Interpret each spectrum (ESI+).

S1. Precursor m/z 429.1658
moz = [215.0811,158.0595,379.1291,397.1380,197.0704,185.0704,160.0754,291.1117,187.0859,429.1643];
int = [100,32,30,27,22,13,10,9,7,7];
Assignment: Ion formula C22H25N2O7+; adduct and structure open. Estimated probability 0.98. Retention time: 174 s.
Peak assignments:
  m/z 429.1643 precursor
  m/z 397.1380 C21H21N2O6+ (CH4O lost)
  m/z 379.1291 C21H19N2O5+ (CH6O2 lost)
  m/z 291.1117 C18H15N2O2+
  m/z 215.0811 C12H11N2O2+
  m/z 197.0704 C12H9N2O+
  m/z 187.0859 C11H11N2O+
  m/z 185.0704 C11H9N2O+
  m/z 160.0754 C10H10NO+
  m/z 158.0595 C10H8NO+

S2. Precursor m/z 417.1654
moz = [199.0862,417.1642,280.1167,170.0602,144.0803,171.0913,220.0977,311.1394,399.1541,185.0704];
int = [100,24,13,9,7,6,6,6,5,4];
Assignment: Tentative composition C21H25N2O7+. Estimated probability 0.74. Retention time: 175 s.
Chance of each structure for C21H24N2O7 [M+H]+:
  CC(C)CC1OC(=O)COC(=O)C(Cc2c[nH]c3ccccc23)NC(=O)COC1=O (in silico), p=9%
  CC1OC(=O)C(C(C)C)OC(=O)C(Cc2c[nH]c3ccccc23)NC(=O)COC1=O (in silico), p=4%
  something else, p=87%
Peak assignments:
  m/z 417.1642 precursor
  m/z 399.1541 C21H23N2O6+ (H2O lost)
  m/z 311.1394 C18H19N2O3+
  m/z 280.1167 C14H18NO5+
  m/z 220.0977 C12H14NO3+
  m/z 199.0862 C12H11N2O+
  m/z 185.0704 C11H9N2O+
  m/z 171.0913 C11H11N2+
  m/z 170.0602 C11H8NO+
  m/z 144.0803 C10H10N+

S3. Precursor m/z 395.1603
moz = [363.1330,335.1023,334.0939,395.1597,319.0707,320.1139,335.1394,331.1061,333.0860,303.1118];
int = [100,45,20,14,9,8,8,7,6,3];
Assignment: C22H23N2O5+; most likely C22H22N2O5 as [M+H]+. No structure assigned. Estimated probability 0.96. Retention time: 176 s.
Peak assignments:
  m/z 395.1597 precursor
  m/z 363.1330 C21H19N2O4+ (CH4O lost)
  m/z 335.1394 C20H19N2O3+ (C2H4O2 lost)
  m/z 335.1023 C19H15N2O4+ (C3H8O lost)
  m/z 334.0939 C19H14N2O4+•
  m/z 333.0860 C19H13N2O4+ (C3H10O lost)
  m/z 331.1061 C20H15N2O3+ (C2H8O2 lost)

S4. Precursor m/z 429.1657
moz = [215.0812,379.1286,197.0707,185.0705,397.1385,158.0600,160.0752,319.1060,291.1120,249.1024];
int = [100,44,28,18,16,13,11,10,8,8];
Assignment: Ion formula C22H25N2O7+; adduct and structure open. Estimated probability 0.98. Retention time: 177 s.
Peak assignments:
  m/z 397.1385 C21H21N2O6+ (CH4O lost)
  m/z 379.1286 C21H19N2O5+ (CH6O2 lost)
  m/z 319.1060 C19H15N2O3+
  m/z 291.1120 C18H15N2O2+
  m/z 249.1024 C16H13N2O+
  m/z 215.0812 C12H11N2O2+
  m/z 197.0707 C12H9N2O+
  m/z 185.0705 C11H9N2O+
  m/z 160.0752 C10H10NO+
  m/z 158.0600 C10H8NO+

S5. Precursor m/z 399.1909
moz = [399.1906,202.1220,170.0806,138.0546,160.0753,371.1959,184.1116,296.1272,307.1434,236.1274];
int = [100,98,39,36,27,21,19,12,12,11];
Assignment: C22H27N2O5+; most likely C22H26N2O5 as [M+H]+. No structure assigned. Estimated probability 0.94. Retention time: 177 s.
Peak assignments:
  m/z 399.1906 precursor
  m/z 371.1959 C21H27N2O4+ (CO lost)
  m/z 307.1434 C19H19N2O2+ (C3H8O3 lost)
  m/z 296.1272 C18H18NO3+
  m/z 236.1274 C13H18NO3+
  m/z 202.1220 C13H16NO+
  m/z 184.1116 C13H14N+
  m/z 170.0806 C8H12NO3+
  m/z 160.0753 C10H10NO+
  m/z 138.0546 C7H8NO2+

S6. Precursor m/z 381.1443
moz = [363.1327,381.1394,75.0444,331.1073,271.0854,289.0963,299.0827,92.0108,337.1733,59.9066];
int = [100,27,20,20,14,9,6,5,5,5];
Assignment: C21H21N2O5+; most likely C21H20N2O5 as [M+H]+. No structure assigned. Estimated probability 0.74. Retention time: 178 s.
Peak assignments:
  m/z 363.1327 C21H19N2O4+ (H2O lost)
  m/z 331.1073 C20H15N2O3+ (CH6O2 lost)
  m/z 299.0827 C19H11N2O2+ (C2H10O3 lost)
  m/z 289.0963 C18H13N2O2+ (C3H8O3 lost)
  m/z 271.0854 C18H11N2O+
  m/z 75.0444 C3H7O2+

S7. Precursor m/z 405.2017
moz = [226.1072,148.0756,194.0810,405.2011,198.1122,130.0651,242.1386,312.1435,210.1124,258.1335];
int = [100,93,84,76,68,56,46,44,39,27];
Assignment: C21H29N2O6+; most likely C21H28N2O6 as [M+H]+. No structure assigned. Estimated probability 0.99. Retention time: 180 s.
Peak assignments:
  m/z 405.2011 precursor
  m/z 312.1435 C15H22NO6+ (C6H7N lost)
  m/z 258.1335 C12H20NO5+
  m/z 242.1386 C12H20NO4+
  m/z 226.1072 C11H16NO4+
  m/z 210.1124 C11H16NO3+
  m/z 198.1122 C10H16NO3+
  m/z 194.0810 C10H12NO3+
  m/z 148.0756 C9H10NO+
  m/z 130.0651 C9H8N+

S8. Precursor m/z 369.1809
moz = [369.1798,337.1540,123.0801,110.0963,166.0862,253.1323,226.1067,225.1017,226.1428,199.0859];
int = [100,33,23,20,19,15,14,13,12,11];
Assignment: C21H25N2O4+; most likely C21H24N2O4 as [M+H]+. No structure assigned. Estimated probability 0.94. Retention time: 182 s.
Peak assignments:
  m/z 369.1798 precursor
  m/z 337.1540 C20H21N2O3+ (CH4O lost)
  m/z 253.1323 C16H17N2O+
  m/z 226.1428 C12H20NO3+
  m/z 226.1067 C11H16NO4+
  m/z 225.1017 C14H13N2O+
  m/z 199.0859 C12H11N2O+
  m/z 166.0862 C9H12NO2+
  m/z 123.0801 C8H11O+
  m/z 110.0963 C7H12N+

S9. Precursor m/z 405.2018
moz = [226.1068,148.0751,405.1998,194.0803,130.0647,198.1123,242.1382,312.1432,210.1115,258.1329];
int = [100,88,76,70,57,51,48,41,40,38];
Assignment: C21H29N2O6+; most likely C21H28N2O6 as [M+H]+. No structure assigned. Estimated probability 0.99. Retention time: 182 s.
Peak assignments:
  m/z 405.1998 precursor
  m/z 312.1432 C15H22NO6+ (C6H7N lost)
  m/z 258.1329 C12H20NO5+
  m/z 242.1382 C12H20NO4+
  m/z 226.1068 C11H16NO4+
  m/z 210.1115 C11H16NO3+
  m/z 198.1123 C10H16NO3+
  m/z 194.0803 C10H12NO3+
  m/z 148.0751 C9H10NO+
  m/z 130.0647 C9H8N+

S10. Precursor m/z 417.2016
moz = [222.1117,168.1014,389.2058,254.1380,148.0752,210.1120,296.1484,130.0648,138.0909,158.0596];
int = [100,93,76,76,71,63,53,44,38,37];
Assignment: C22H29N2O6+; most likely C22H28N2O6 as [M+H]+. No structure assigned. Estimated probability 0.99. Retention time: 182 s.
Peak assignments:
  m/z 389.2058 C21H29N2O5+ (CO lost)
  m/z 296.1484 C15H22NO5+
  m/z 254.1380 C13H20NO4+
  m/z 222.1117 C12H16NO3+
  m/z 210.1120 C11H16NO3+
  m/z 168.1014 C9H14NO2+
  m/z 158.0596 C10H8NO+
  m/z 148.0752 C9H10NO+
  m/z 138.0909 C8H12NO+
  m/z 130.0648 C9H8N+

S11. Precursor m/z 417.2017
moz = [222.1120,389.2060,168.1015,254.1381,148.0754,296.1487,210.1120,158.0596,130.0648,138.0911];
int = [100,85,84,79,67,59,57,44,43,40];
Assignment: C22H29N2O6+; most likely C22H28N2O6 as [M+H]+. No structure assigned. Estimated probability 0.99. Retention time: 185 s.
Peak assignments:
  m/z 389.2060 C21H29N2O5+ (CO lost)
  m/z 296.1487 C15H22NO5+
  m/z 254.1381 C13H20NO4+
  m/z 222.1120 C12H16NO3+
  m/z 210.1120 C11H16NO3+
  m/z 168.1015 C9H14NO2+
  m/z 158.0596 C10H8NO+
  m/z 148.0754 C9H10NO+
  m/z 138.0911 C8H12NO+
  m/z 130.0648 C9H8N+

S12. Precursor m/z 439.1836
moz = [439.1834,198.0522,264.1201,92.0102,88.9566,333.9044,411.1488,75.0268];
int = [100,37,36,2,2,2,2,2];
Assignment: C22H28N2NaO6+; most likely C22H28N2O6 as [M+Na]+. No structure assigned. Another ion of the same compound would help confirm this. Estimated probability 0.92. Retention time: 185 s.
Peak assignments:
  m/z 439.1834 precursor
  m/z 264.1201 C12H19NNaO4+
  m/z 198.0522 C10H9NNaO2+
  m/z 92.0102 C3H3NNaO+

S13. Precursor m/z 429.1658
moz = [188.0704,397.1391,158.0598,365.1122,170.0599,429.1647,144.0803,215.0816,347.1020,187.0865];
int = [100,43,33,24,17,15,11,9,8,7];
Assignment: Ion formula C22H25N2O7+; adduct and structure open. Estimated probability 0.99. Retention time: 186 s.
Peak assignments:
  m/z 429.1647 precursor
  m/z 397.1391 C21H21N2O6+ (CH4O lost)
  m/z 365.1122 C20H17N2O5+ (C2H8O2 lost)
  m/z 347.1020 C20H15N2O4+ (C2H10O3 lost)
  m/z 215.0816 C12H11N2O2+
  m/z 188.0704 C11H10NO2+
  m/z 187.0865 C11H11N2O+
  m/z 170.0599 C11H8NO+
  m/z 158.0598 C10H8NO+
  m/z 144.0803 C10H10N+

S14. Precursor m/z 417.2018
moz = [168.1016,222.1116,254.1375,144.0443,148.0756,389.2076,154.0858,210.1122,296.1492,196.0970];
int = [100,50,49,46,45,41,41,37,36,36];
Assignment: C22H29N2O6+; most likely C22H28N2O6 as [M+H]+. No structure assigned. Estimated probability 0.96. Retention time: 187 s.
Peak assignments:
  m/z 389.2076 C21H29N2O5+ (CO lost)
  m/z 296.1492 C15H22NO5+
  m/z 254.1375 C13H20NO4+
  m/z 222.1116 C12H16NO3+
  m/z 210.1122 C11H16NO3+
  m/z 196.0970 C10H14NO3+
  m/z 168.1016 C9H14NO2+
  m/z 154.0858 C8H12NO2+
  m/z 148.0756 C9H10NO+
  m/z 144.0443 C9H6NO+

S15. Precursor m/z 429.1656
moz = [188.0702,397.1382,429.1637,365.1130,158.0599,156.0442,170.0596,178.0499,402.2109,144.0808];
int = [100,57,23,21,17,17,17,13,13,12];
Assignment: Ion formula C22H25N2O7+; adduct and structure open. Estimated probability 0.99. Retention time: 188 s.
Peak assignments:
  m/z 429.1637 precursor
  m/z 397.1382 C21H21N2O6+ (CH4O lost)
  m/z 365.1130 C20H17N2O5+ (C2H8O2 lost)
  m/z 188.0702 C11H10NO2+
  m/z 178.0499 C9H8NO3+
  m/z 170.0596 C11H8NO+
  m/z 158.0599 C10H8NO+
  m/z 156.0442 C10H6NO+
  m/z 144.0808 C10H10N+

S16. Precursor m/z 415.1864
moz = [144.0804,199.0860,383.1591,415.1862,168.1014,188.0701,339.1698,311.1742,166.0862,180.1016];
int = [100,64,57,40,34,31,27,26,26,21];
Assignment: C22H27N2O6+; most likely C22H26N2O6 as [M+H]+. No structure assigned. Estimated probability 0.98. Retention time: 191 s.
Chance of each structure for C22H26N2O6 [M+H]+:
  CCC(=O)C(CC1N(C=O)CCC12C(=O)Nc1ccccc12)C(=COC)C(=O)OC, p=29%
  COC(=O)C1C(O)OC(C)C2CN3C(C(=O)O)Cc4c([nH]c5ccccc45)C3CC21 (in silico), p=3%
  CCC1CN2C(C(=O)O)Cc3c([nH]c4ccccc34)C2CC1C(C(=O)O)C(=O)OC (in silico), p=3%
  something else, p=65%
Peak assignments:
  m/z 415.1862 precursor
  m/z 383.1591 C21H23N2O5+ (CH4O lost)
  m/z 339.1698 C20H23N2O3+ (C2H4O3 lost)
  m/z 311.1742 C19H23N2O2+
  m/z 199.0860 C12H11N2O+
  m/z 188.0701 C11H10NO2+
  m/z 180.1016 C10H14NO2+
  m/z 168.1014 C9H14NO2+
  m/z 166.0862 C9H12NO2+
  m/z 144.0804 C10H10N+

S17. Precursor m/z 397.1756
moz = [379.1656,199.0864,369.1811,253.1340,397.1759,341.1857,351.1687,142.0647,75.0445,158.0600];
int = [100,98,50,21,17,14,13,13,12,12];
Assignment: Ion formula C22H25N2O5+; adduct and structure open. Estimated probability 0.98. Retention time: 195 s.
Peak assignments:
  m/z 397.1759 precursor
  m/z 379.1656 C22H23N2O4+ (H2O lost)
  m/z 369.1811 C21H25N2O4+ (CO lost)
  m/z 351.1687 C21H23N2O3+ (CH2O2 lost)
  m/z 341.1857 C20H25N2O3+ (C2O2 lost)
  m/z 253.1340 C16H17N2O+
  m/z 199.0864 C12H11N2O+
  m/z 158.0600 C10H8NO+
  m/z 142.0647 C10H8N+
  m/z 75.0445 C3H7O2+

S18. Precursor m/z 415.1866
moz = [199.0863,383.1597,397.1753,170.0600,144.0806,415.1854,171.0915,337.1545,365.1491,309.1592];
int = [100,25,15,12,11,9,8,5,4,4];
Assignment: C22H27N2O6+; most likely C22H26N2O6 as [M+H]+. No structure assigned. Estimated probability 0.94. Retention time: 197 s.
Chance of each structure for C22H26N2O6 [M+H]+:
  CCC(=O)C(CC1N(C=O)CCC12C(=O)Nc1ccccc12)C(=COC)C(=O)OC, p=17%
  something else, p=83%
Peak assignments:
  m/z 415.1854 precursor
  m/z 397.1753 C22H25N2O5+ (H2O lost)
  m/z 383.1597 C21H23N2O5+ (CH4O lost)
  m/z 365.1491 C21H21N2O4+ (CH6O2 lost)
  m/z 337.1545 C20H21N2O3+ (C2H6O3 lost)
  m/z 309.1592 C19H21N2O2+
  m/z 199.0863 C12H11N2O+
  m/z 171.0915 C11H11N2+
  m/z 170.0600 C11H8NO+
  m/z 144.0806 C10H10N+

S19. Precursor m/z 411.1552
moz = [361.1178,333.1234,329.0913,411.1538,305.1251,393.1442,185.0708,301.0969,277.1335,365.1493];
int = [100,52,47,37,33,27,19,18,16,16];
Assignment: C22H23N2O6+; most likely C22H22N2O6 as [M+H]+. No structure assigned. Estimated probability 0.74. Retention time: 198 s.
Peak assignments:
  m/z 411.1538 precursor
  m/z 393.1442 C22H21N2O5+ (H2O lost)
  m/z 365.1493 C21H21N2O4+ (CH2O2 lost)
  m/z 361.1178 C21H17N2O4+ (CH6O2 lost)
  m/z 333.1234 C20H17N2O3+ (C2H6O3 lost)
  m/z 329.0913 C20H13N2O3+ (C2H10O3 lost)
  m/z 305.1251 C16H19NO5+•
  m/z 301.0969 C19H13N2O2+
  m/z 277.1335 C18H17N2O+
  m/z 185.0708 C11H9N2O+

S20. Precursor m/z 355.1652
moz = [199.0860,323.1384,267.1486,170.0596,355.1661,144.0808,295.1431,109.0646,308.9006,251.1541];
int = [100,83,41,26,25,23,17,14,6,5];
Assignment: Ion formula C20H23N2O4+; adduct and structure open. Estimated probability 0.99. Retention time: 198 s.
Peak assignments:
  m/z 355.1661 precursor
  m/z 323.1384 C19H19N2O3+ (CH4O lost)
  m/z 295.1431 C18H19N2O2+ (C2H4O2 lost)
  m/z 267.1486 C17H19N2O+ (C3H4O3 lost)
  m/z 251.1541 C17H19N2+
  m/z 199.0860 C12H11N2O+
  m/z 170.0596 C11H8NO+
  m/z 144.0808 C10H10N+
  m/z 109.0646 C7H9O+

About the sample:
Instrument: LTQ Orbitrap
Run details: method: positive mode, LTQ Orbitrap; material: pure plant-isolated natural compound; run type: standard
Study: MSMS-Chooser-[PF017811-01]
